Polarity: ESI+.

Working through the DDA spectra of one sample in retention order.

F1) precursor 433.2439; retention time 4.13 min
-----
97.0999	0.06
125.0965	0.16 C8H13O+
171.1022	0.10 C9H15O3+
189.1123	0.16 C9H17O4+
190.1151	0.04
227.1279	0.61 C12H19O4+
228.1316	0.06
245.1387	1.00 C12H21O5+
246.1440	0.13
397.2230	0.27 C21H33O7+
398.2251	0.06
415.2328	0.67 C21H35O8+
416.2373	0.09
431.2351	0.05
-----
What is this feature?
Best ion formula, uncertain: C21H37O9+.

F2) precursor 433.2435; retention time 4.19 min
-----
97.1005	0.05 C7H13+
125.0970	0.15
135.0811	0.03
171.1019	0.14 C9H15O3+
189.1131	0.10
227.1282	0.98 C12H19O4+
228.1311	0.06
245.1384	0.79 C12H21O5+
246.1423	0.05
397.2245	0.28
415.2319	1.00 C21H35O8+
416.2368	0.18
417.2460	0.05
431.2359	0.03
-----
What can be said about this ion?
Best ion formula, uncertain: C21H37O9+.

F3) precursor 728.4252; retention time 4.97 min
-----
184.0739	0.10 C5H15NO4P+
189.1126	0.13 C9H17O4+
215.1249	0.20
227.1265	0.10 C12H19O4+
277.2350	0.10
283.1877	0.09
629.3570	0.11 C36H54O7P+
708.4240	0.10
724.9155	0.09
725.3595	0.09
725.4106	0.14
725.9478	0.14
726.4841	0.09
728.4243	1.00 precursor
-----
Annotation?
Precursor ion composition C41H63NO8P+; no structure assigned.

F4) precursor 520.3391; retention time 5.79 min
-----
104.1075	0.13 C5H14NO+
133.0876	0.05
149.1292	0.06
184.0733	0.68 C5H15NO4P+
195.0971	0.06
245.2226	0.10
263.2429	0.08
337.2697	0.07
487.3449	0.05
503.3305	0.07
517.3168	0.62
517.8177	0.36
518.3178	0.45
520.3390	1.00 precursor
-----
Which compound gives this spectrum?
LPC 18:2, C26H50NO7P, [M+H]+; lysophosphatidylcholine by its class-specific fragments.

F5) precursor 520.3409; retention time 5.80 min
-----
86.0963	0.04 C5H12N+
104.1081	0.11
124.9997	0.03 C2H6O4P+
184.0734	0.36 C5H15NO4P+
227.1261	0.02
307.2633	0.07 C20H35O2+
400.2500	0.02
502.3374	0.03
517.3159	0.37
517.3744	0.03
517.8172	0.21
518.3160	0.10
518.8254	0.03
520.3398	1.00 precursor
-----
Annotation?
Level 3: LPC 18:2 | C26H50NO7P | [M+H]+. Double-bond position and branching are not determined.

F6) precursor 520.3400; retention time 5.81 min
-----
86.0959	0.03 C5H12N+
101.0691	0.02
104.1076	0.19 C5H14NO+
184.0730	0.43 C5H15NO4P+
245.2258	0.02 C18H29+
307.2641	0.05
335.1711	0.03
487.3363	0.02
502.3248	0.03
517.3195	0.25
517.3868	0.03
517.8167	0.21
518.3127	0.10
520.3389	1.00 precursor
-----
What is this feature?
LPC 18:2, C26H50NO7P, [M+H]+; lysophosphatidylcholine by its class-specific fragments.

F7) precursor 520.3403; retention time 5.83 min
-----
104.1067	0.12 C5H14NO+
124.9980	0.03
133.0849	0.04
184.0725	0.48 C5H15NO4P+
307.2629	0.04 C20H35O2+
337.2740	0.03 C21H37O3+
339.2781	0.03
512.2831	0.02
517.3158	0.40
517.8173	0.24
518.3201	0.10
518.3792	0.04
518.8199	0.03
520.3406	1.00 precursor
-----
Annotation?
Level 3: LPC 18:2 | C26H50NO7P | [M+H]+.

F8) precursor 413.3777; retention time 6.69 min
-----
97.1006	0.10 C7H13+
105.0691	0.10 C8H9+
109.1021	0.08
133.0881	0.09
137.1356	0.08
147.1123	0.09
159.1145	0.23
173.1309	0.11
177.1277	0.10 C12H17O+
199.1483	0.15 C15H19+
213.1651	0.09
395.3681	0.82 C29H47+
396.3741	0.08
413.3787	1.00 precursor
-----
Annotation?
Composition C29H49O+; not identified further. Confidence 0.99.
Chance of each structure for C29H48O [M+H]+: CCCC(C=CC(C)C1CCC2C3CC=C4CC(O)CCC4(C)C3CCC12C)CC: 0.07 | C=CC12CC=C3CC(O)CCC3(C)C1CCC1(C)C(C(C)CCCC(C)C)CCC12: 0.04 | other: 0.89

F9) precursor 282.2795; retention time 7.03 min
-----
83.0855	0.08 C6H11+
85.1017	0.05 C6H13+
95.0846	0.06 C7H11+
97.1012	0.04 C7H13+
100.0767	0.05
111.1168	0.04 C8H15+
114.0904	0.06 C6H12NO+
121.1005	0.06 C9H13+
128.1038	0.05
135.1196	0.04
156.1384	0.03 C9H18NO+
247.2443	0.13
265.2529	0.17 C18H33O+
282.2788	1.00 precursor
-----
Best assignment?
Likely formula C18H35NO ([M+H]+, ion C18H36NO+). Likely class: Fatty Acyls. Confidence 0.92.

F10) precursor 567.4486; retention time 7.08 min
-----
85.1001	0.11 C6H13+
89.0595	0.75 C4H9O2+
99.1191	0.14
127.1465	0.12
131.0698	0.13 C6H11O3+
133.0854	0.75 C6H13O3+
177.1114	0.60 C8H17O4+
183.2105	0.11 C13H27+
285.2783	0.22 C18H37O2+
309.2795	0.62 C20H37O2+
310.2805	0.23
329.3020	0.16
371.2260	0.23 C16H35O9+
567.4460	1.00 precursor
-----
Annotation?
Likely formula C30H62O9 ([M+H]+, ion C30H63O9+). Likely class: Organooxygen compounds. Confidence 0.95.
Chance of each structure for C30H62O9 [M+H]+: CCCCCCCCCCCCCCOCCOCCOCCOCCOCCOCCOCCOCCO: 0.43 | other: 0.57

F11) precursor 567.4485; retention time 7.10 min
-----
85.1013	0.22 C6H13+
89.0601	1.00 C4H9O2+
99.1154	0.13
133.0851	0.97 C6H13O3+
177.1107	0.45
221.1382	0.26 C10H21O5+
283.1749	0.13 C12H27O7+
285.2760	0.22
309.2798	0.77
310.2791	0.20
327.2021	0.16 C14H31O8+
329.3030	0.17 C20H41O3+
371.2313	0.20
567.4490	0.94 precursor
-----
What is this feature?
Likely formula C30H62O9 ([M+H]+, ion C30H63O9+). Likely class: Organooxygen compounds. Confidence 0.96.
Chance of each structure for C30H62O9 [M+H]+: CCCCCCCCCCCCCCOCCOCCOCCOCCOCCOCCOCCOCCO: 0.43 | other: 0.57

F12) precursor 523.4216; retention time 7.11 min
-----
89.0602	0.71
97.1020	0.11 C7H13+
99.1180	0.15
133.0863	1.00
177.1109	0.31
221.1379	0.15
239.1507	0.16
241.2518	0.11 C16H33O+
283.1757	0.16 C12H27O7+
285.2774	0.19 C18H37O2+
309.2777	0.20
327.2000	0.35 C14H31O8+
329.3032	0.13 C20H41O3+
523.4194	0.71 precursor
-----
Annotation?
Likely formula C28H58O8 ([M+H]+, ion C28H59O8+). Likely class: Organooxygen compounds. Confidence 0.92.
Chance of each structure for C28H58O8 [M+H]+: CCCCCCCCCCCCCCOCCOCCOCCOCCOCCOCCOCCO: 0.45 | other: 0.55

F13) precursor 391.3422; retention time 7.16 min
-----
85.1014	0.21 C6H13+
89.0602	0.64
99.1178	0.22
113.1315	0.14 C8H17+
127.1480	0.11 C9H19+
133.0867	0.34
151.0953	0.12 C6H15O4+
183.2097	0.11 C13H27+
195.1228	0.90 C8H19O5+
196.1284	0.06
209.1393	0.07
227.2400	0.10
285.2795	0.07 C18H37O2+
391.3401	1.00 precursor
-----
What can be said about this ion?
Likely formula C22H46O5 ([M+H]+, ion C22H47O5+). Confidence 0.95.
Chance of each structure for C22H46O5 [M+H]+: 2-[2-[2-(2-tetradecoxyethoxy)ethoxy]ethoxy]ethanol, CCCCCCCCCCCCCCOCCOCCOCCOCCO: 0.48 | other: 0.52

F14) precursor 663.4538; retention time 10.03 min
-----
251.0454	0.08
327.0803	0.20
383.1379	0.17
384.1384	0.09
439.2025	0.27 C26H32O4P+
440.2155	0.10
495.2677	0.46
496.2678	0.18
551.3290	0.39 C34H48O4P+
552.3333	0.15
607.3954	0.38
608.3991	0.23 C38H57O4P+•
659.9652	0.07
663.4537	1.00 precursor
-----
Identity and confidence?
C42H63O4P, seen as [M+H]+. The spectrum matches Tris(2,4-di-tert-butylphenyl)phosphate, CC(C)(C)c1ccc(OP(=O)(Oc2ccc(C(C)(C)C)cc2C(C)(C)C)Oc2ccc(C(C)(C)C)cc2C(C)(C)C)c(C(C)(C)C)c1 (MSI level 2).
